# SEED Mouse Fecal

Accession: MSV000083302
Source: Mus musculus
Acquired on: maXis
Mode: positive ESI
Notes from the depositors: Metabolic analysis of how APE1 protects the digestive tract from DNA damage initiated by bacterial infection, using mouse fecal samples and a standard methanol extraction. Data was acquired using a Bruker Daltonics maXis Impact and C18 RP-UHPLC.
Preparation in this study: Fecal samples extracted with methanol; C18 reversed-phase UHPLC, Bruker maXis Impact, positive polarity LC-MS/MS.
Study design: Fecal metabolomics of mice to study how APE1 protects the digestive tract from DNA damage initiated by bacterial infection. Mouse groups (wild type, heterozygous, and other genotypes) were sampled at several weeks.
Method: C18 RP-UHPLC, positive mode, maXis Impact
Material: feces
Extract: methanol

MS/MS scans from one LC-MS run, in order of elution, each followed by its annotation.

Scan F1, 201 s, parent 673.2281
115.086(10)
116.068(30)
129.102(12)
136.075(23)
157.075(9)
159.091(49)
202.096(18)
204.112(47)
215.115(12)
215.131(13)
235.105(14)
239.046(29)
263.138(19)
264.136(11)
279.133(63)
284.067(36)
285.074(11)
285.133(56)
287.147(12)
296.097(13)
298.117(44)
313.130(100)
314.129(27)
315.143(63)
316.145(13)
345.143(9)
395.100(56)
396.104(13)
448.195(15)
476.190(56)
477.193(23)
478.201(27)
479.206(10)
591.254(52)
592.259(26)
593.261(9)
C30H37N6O10S+; most likely C30H36N6O10S as [M+H]+. No structure assigned. Likely class: Polypeptides.
Assigned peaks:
  m/z 591.254 C30H35N6O7+ (loss of H2O3S)
  m/z 263.138 C14H19N2O3+
  m/z 235.105 C12H15N2O3+
  m/z 215.131 C9H19N4S+
  m/z 204.112 C11H14N3O+
  m/z 202.096 C11H12N3O+
  m/z 159.091 C10H11N2+
  m/z 157.075 C10H9N2+
  m/z 136.075 C8H10NO+
  m/z 129.102 C6H13N2O+
  m/z 115.086 C5H11N2O+

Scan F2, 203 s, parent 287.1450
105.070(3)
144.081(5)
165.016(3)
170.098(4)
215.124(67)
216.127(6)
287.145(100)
C12H24NaO6+; most likely C12H24O6 as [M+Na]+. No structure assigned. Likely class: Carboxylic acids and derivatives.
Ranked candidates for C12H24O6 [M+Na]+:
  3-[2-[2-(2-propoxyethoxy)ethoxy]ethoxy]propanoic acid, CCCOCCOCCOCCOCCC(=O)O, p=18%
  CC(O)COC(C)COC(C)COC(C)C(=O)O (in silico), p=3%
  something else, p=79%
Assigned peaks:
  m/z 287.145 C12H24NaO6+ (precursor)
  m/z 215.124 C9H20NaO4+ (loss of C3H4O2)
  m/z 105.070 C8H9+

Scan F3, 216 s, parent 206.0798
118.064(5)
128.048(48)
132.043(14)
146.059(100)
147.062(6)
C11H12NO3+; most likely C11H11NO3 as [M+H]+. No structure assigned.
Assigned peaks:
  m/z 146.059 C9H8NO+ (loss of C2H4O2)
  m/z 132.043 C8H6NO+ (loss of C3H6O2)
  m/z 128.048 C9H6N+ (loss of C2H6O3)
  m/z 118.064 C8H8N+ (loss of C3H4O3)
